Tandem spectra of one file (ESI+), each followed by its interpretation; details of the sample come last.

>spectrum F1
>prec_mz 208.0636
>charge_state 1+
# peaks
57.0339 30
84.0809 69 <C5H10N+>
94.0650 30
108.0112 107 <C2H6NO2S+>
150.0218 29
152.0375 303 <C4H10NO3S+ loss of C3H4O>
166.0532 1000 <C5H12NO3S+ loss of C2H2O>
184.9684 23
185.9270 20
190.0529 34
203.9388 22
208.0637 759 <C7H14NO4S+ (precursor)>
ID: Ion formula probably C7H14NO4S+. This ion alone may not settle the call. Estimated probability 0.69. RT = 28 s

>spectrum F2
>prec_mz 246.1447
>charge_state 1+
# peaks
72.0810 68 <C4H10N+>
86.0965 110 <C5H12N+>
100.0754 316 <C5H10NO+>
115.0753 238 <C6H11O2+>
132.0767 367 <C4H10N3O2+>
133.0627 67
208.8829 63
214.1183 759 <C9H16N3O3+ loss of CH4O>
228.1341 65 <C10H18N3O3+ loss of H2O>
236.9144 69
246.1448 1000 <C10H20N3O4+ (precursor)>
ID: Likely formula C10H19N3O4 ([M+H]+, ion C10H20N3O4+). Estimated probability 0.86. RT = 41 s

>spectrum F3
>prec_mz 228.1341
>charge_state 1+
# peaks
70.0654 57 <C4H8N+>
142.0862 63 <C7H12NO2+ loss of C3H6N2O>
150.1023 291 <C8H12N3+ loss of C2H6O3>
196.1078 1000 <C9H14N3O2+ loss of CH4O>
197.1111 55
ID: Ion formula C10H18N3O3+; adduct and structure open. This ion alone may not settle the call. Estimated probability 0.92. RT = 42 s

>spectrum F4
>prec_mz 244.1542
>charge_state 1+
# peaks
54.0132 28
60.0811 35
83.0491 80 <C5H7O+>
85.0284 1000 <C4H5O2+>
102.0912 142 <C5H12NO+>
165.9056 36
185.0810 258 <C9H13O4+ loss of C3H9N>
244.1539 173 <C12H22NO4+ (precursor)>
ID: [M+H]+ of CAR 5:1, C12H21NO4 (rule-based lipid annotation). RT = 70 s

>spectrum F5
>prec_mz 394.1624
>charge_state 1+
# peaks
86.0965 230 <C5H12N+>
103.0141 55 <C2H3N2O3+>
104.1069 1000 <C5H14NO+>
123.0355 61 <C6H4FN2+>
152.8084 66
152.9083 57
184.0730 657 <C4H11FN3O4+>
394.1631 120 <C16H21FN7O4+ (precursor)>
ID: Formula only (level 4): C16H20FN7O4, [M+H]+. RT = 78 s

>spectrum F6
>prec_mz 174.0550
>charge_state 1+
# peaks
56.9651 14
57.0468 11
59.9264 11
132.0804 21
146.0600 76 <C9H8NO+ loss of CO>
174.0550 1000 <C10H8NO2+ (precursor)>
ID: Likely formula C10H7NO2 ([M+H]+, ion C10H8NO2+). Estimated probability 0.96. RT = 117 s.
Ranked candidates for C10H7NO2 [M+H]+: 0.25 N-Phenylmaleimide, O=C1C=CC(=O)N1c1ccccc1 | 0.03 2-quinolinecarboxylic acid, O=C(O)c1ccc2ccccc2n1 | 0.72 something else

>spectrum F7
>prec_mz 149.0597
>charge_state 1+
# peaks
53.0392 102 <C4H5+ loss of C5H4O2>
55.0183 71 <C3H3O+ loss of C6H6O>
65.0390 352 <C5H5+ loss of C4H4O2>
67.0546 302 <C5H7+ loss of C4H2O2>
71.9299 65
79.0544 300 <C6H7+ loss of C3H2O2>
81.0336 82 <C5H5O+ loss of C4H4O>
89.9398 314
90.9031 62
91.0544 416 <C7H7+ loss of C2H2O2>
93.0700 1000 <C7H9+ loss of C2O2>
94.0652 364
99.0030 102
103.0543 140 <C8H7+ loss of CH2O2>
105.0697 97 <C8H9+ loss of CO2>
107.0493 122 <C7H7O+ loss of C2H2O>
107.0857 115
107.9503 245
121.0293 85 <C7H5O2+ loss of C2H4>
121.0648 681 <C8H9O+ loss of CO>
121.1011 70
122.0190 450
122.0602 534
125.9610 288
130.0291 243
130.9664 565
131.0858 109
132.0037 67
149.0597 839 <C9H9O2+ (precursor)>
ID: Ion formula C9H9O2+; adduct and structure open. May be an in-source fragment. Estimated probability 0.98. RT = 159 s

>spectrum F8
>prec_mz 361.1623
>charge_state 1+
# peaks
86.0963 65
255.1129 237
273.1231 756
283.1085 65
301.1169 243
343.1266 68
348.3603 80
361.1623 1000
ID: No annotation. RT = 170 s

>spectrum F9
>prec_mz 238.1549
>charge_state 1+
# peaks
84.9598 21
93.0702 16
95.0863 15
95.1011 14
121.0640 31 <C8H9O+>
122.0838 27
122.0965 23 <C8H12N+>
124.0871 30 <C6H10N3+>
136.0863 149 <C7H10N3+>
137.0960 23 <C9H13O+>
150.1033 24 <C8H12N3+ loss of C4H8O2>
179.1070 37 <C11H15O2+ loss of CH5N3>
182.0924 218 <C8H12N3O2+ loss of C4H8>
190.8978 17
192.1491 401 <C11H18N3+ loss of CH2O2>
238.1552 1000 <C12H20N3O2+ (precursor)>
ID: Likely formula C12H19N3O2 ([M+H]+, ion C12H20N3O2+). Estimated probability 0.85. RT = 183 s.
Ranked candidates for C12H19N3O2 [M+H]+: 0.18 Cc1cc(C)nc(N(CC(=O)O)CC(C)C)n1 | 0.03 Cc1ncc(N(CC(=O)O)CC(C)C)nc1C | 0.79 something else

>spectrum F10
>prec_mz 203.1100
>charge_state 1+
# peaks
55.0183 87 <C3H3O+>
55.0547 515 <C4H7+>
57.0340 77 <C3H5O+>
61.0111 357 <C2H5S+>
67.0545 98 <C5H7+>
67.0763 49
69.0702 58 <C5H9+>
73.0285 65 <C3H5O2+>
81.0336 84 <C5H5O+>
81.0700 60 <C6H9+>
83.0494 58 <C5H7O+>
83.0858 483 <C6H11+>
84.9599 68
91.0541 75 <C7H7+>
95.0489 66 <C6H7O+>
97.1011 1000 <C7H13+>
107.0853 226 <C8H11+ loss of C2H8O2S>
115.0574 81 <C6H11S+ loss of C4H8O2>
119.0852 55 <C9H11+ loss of CH8O2S>
125.0959 645 <C8H13O+ loss of C2H6OS>
129.0697 225
143.0849 84
143.1065 82 <C8H15O2+ loss of C2H4S>
157.1012 77
159.0803 101
161.0600 62
175.0750 60
175.1110 79
185.0961 67
203.1067 439
ID: Ion formula C10H19O2S+; adduct and structure open. Estimated probability 0.98. RT = 197 s

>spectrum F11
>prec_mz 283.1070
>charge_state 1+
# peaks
55.0183 82 <C3H3O+>
73.0244 41
82.0656 62 <C5H8N+>
84.0808 49
113.8758 41
206.9276 49
213.1026 101 <C13H13N2O+ loss of C3H2O2>
226.0729 337 <C13H10N2O2+•>
229.0960 207 <C13H13N2O2+ loss of C3H2O>
240.0894 106 <C14H12N2O2+•>
241.0966 1000 <C14H13N2O2+ loss of C2H2O>
255.1135 94 <C15H15N2O2+ loss of CO>
283.1080 313 <C16H15N2O3+ (precursor)>
ID: Ion formula probably C16H15N2O3+. This ion alone may not settle the call. Estimated probability 0.85. RT = 213 s

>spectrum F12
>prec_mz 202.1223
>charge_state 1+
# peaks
80.0964 43
81.0701 79 <C6H9+>
83.9826 43
84.9595 44
119.0854 51 <C9H11+ loss of C4H5NO>
129.0696 44 <C10H9+ loss of C3H7NO>
133.0647 69 <C9H9O+ loss of C4H7N>
143.0849 105 <C11H11+ loss of C2H5NO>
202.1222 1000 <C13H16NO+ (precursor)>
ID: Ion formula C13H16NO+; adduct and structure open. Estimated probability 0.95. RT = 245 s

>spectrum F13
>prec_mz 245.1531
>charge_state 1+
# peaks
81.0699 117 <C6H9+>
84.9595 56
85.0346 63
89.8759 60
93.0697 56 <C7H9+>
102.0837 71
129.0696 121 <C10H9+>
131.0856 130 <C10H11+>
141.0520 60
143.0849 127 <C11H11+>
145.1008 98 <C11H13+>
157.1013 140 <C12H13+ loss of C4H8O2>
171.0809 81 <C12H11O+ loss of C4H10O>
171.1164 87 <C13H15+ loss of C3H6O2>
173.1330 127 <C13H17+ loss of C3H4O2>
185.1324 129 <C14H17+ loss of C2H4O2>
199.1476 148 <C15H19+ loss of CH2O2>
201.1272 355 <C14H17O+ loss of C2H4O>
222.8994 85
227.1434 134 <C16H19O+ loss of H2O>
245.1534 1000 <C16H21O2+ (precursor)>
ID: Ion formula C16H21O2+; adduct and structure open. Estimated probability 1.00. RT = 250 s

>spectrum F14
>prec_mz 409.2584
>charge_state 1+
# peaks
67.0544 137 <C5H7+>
70.0023 102
71.0858 1000 <C5H11+>
81.0701 117 <C6H9+>
86.0592 109
99.0804 717 <C6H11O+>
105.0696 126 <C8H9+>
117.0694 232 <C9H9+>
129.0545 212 <C6H9O3+>
129.0698 164 <C10H9+>
131.0851 207 <C10H11+>
147.0803 209 <C10H11O+>
157.1009 260 <C12H13+>
173.1168 190 <C9H17O3+>
175.1108 126 <C12H15O+>
183.1165 484 <C14H15+>
185.0962 527 <C13H13O+>
190.0182 125
201.1276 680 <C14H17O+>
279.1192 983
280.1246 149
299.2000 203 <C20H27O2+>
317.2122 184 <C20H29O3+ loss of C3H8O3>
373.2360 139 <C23H33O4+ loss of 2 H2O>
391.2507 166
409.2634 167
ID: Ion formula C23H37O6+; adduct and structure open. Estimated probability 1.00. RT = 251 s

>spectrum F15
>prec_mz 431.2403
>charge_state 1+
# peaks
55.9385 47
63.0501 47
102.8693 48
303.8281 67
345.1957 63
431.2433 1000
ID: Unassigned. RT = 262 s

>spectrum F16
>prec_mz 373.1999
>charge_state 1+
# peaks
55.0183 67 <C3H3O+>
62.9866 45
67.0545 117 <C5H7+>
69.0700 91 <C5H9+>
79.0545 67 <C6H7+>
81.0699 83 <C6H9+>
91.0540 72 <C7H7+>
95.0853 58 <C7H11+>
107.0491 294 <C7H7O+>
109.0648 212 <C7H9O+>
129.0695 87 <C10H9+>
131.0854 120 <C10H11+>
133.0646 60 <C9H9O+>
133.1009 58 <C10H13+>
135.0795 56 <C9H11O+>
145.1013 87 <C11H13+>
149.0964 57 <C10H13O+>
181.1015 74 <C14H13+>
183.1161 82 <C14H15+>
201.1274 85 <C14H17O+>
229.1219 70 <C15H17O2+>
285.1232 92
313.1188 92
355.1898 62 <C22H27O4+ loss of H2O>
373.1993 1000 <C22H29O5+ (precursor)>
ID: Ion formula C22H29O5+; adduct and structure open. Estimated probability 0.97. RT = 273 s

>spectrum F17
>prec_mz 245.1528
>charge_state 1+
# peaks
57.0340 86 <C3H5O+>
79.0544 74 <C6H7+>
81.0336 73 <C5H5O+>
81.0700 120 <C6H9+>
84.9596 56
91.0543 73 <C7H7+>
95.0852 59 <C7H11+>
105.0696 83 <C8H9+>
107.0856 86 <C8H11+>
109.0645 91 <C7H9O+>
117.0694 107 <C9H9+>
119.0857 79 <C9H11+>
129.0700 68 <C10H9+>
131.0853 84 <C10H11+>
135.0799 76 <C9H11O+>
143.0858 75 <C11H11+>
145.0648 66 <C10H9O+>
145.1011 73 <C11H13+>
147.0805 94 <C10H11O+ loss of C6H10O>
151.0695 77
157.1012 95 <C12H13+ loss of C4H8O2>
171.1164 97 <C13H15+ loss of C3H6O2>
185.0961 121 <C13H13O+ loss of C3H8O>
185.1322 85 <C14H17+ loss of C2H4O2>
199.1476 87 <C15H19+ loss of CH2O2>
201.1269 89 <C14H17O+ loss of C2H4O>
212.9577 70
227.1436 103 <C16H19O+ loss of H2O>
240.9088 108
245.1539 1000 <C16H21O2+ (precursor)>
ID: Ion formula C16H21O2+; adduct and structure open. Estimated probability 0.99. RT = 285 s

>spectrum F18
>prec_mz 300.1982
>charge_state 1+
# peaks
69.0700 118 <C5H9+>
79.0544 402 <C6H7+>
80.8776 62
81.0700 311 <C6H9+>
86.0187 62
93.0697 284 <C7H9+>
95.0855 120 <C7H11+>
105.0697 103 <C8H9+>
107.0490 80 <C7H7O+>
107.0855 275 <C8H11+>
121.1012 230 <C9H13+>
123.1169 80 <C9H15+>
133.1005 66 <C10H13+>
139.0757 75 <C8H11O2+>
157.8979 68
161.1321 115 <C12H17+>
163.1477 1000 <C12H19+>
177.1640 86 <C13H21+>
185.1335 72
187.1479 93 <C14H19+>
205.1586 100 <C14H21O+ loss of C2H9NOS>
242.9949 65
283.1711 352
ID: Ion formula C16H30NO2S+; adduct and structure open. Estimated probability 0.93. RT = 293 s

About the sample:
Species: Mus musculus
Acquired on: Q Exactive
Preparation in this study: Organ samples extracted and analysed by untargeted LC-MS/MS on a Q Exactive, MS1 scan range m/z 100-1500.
Sex: female
Material: heart
Title: ABX 3D Mouse Plates 22-28
Tags: 3DMouse
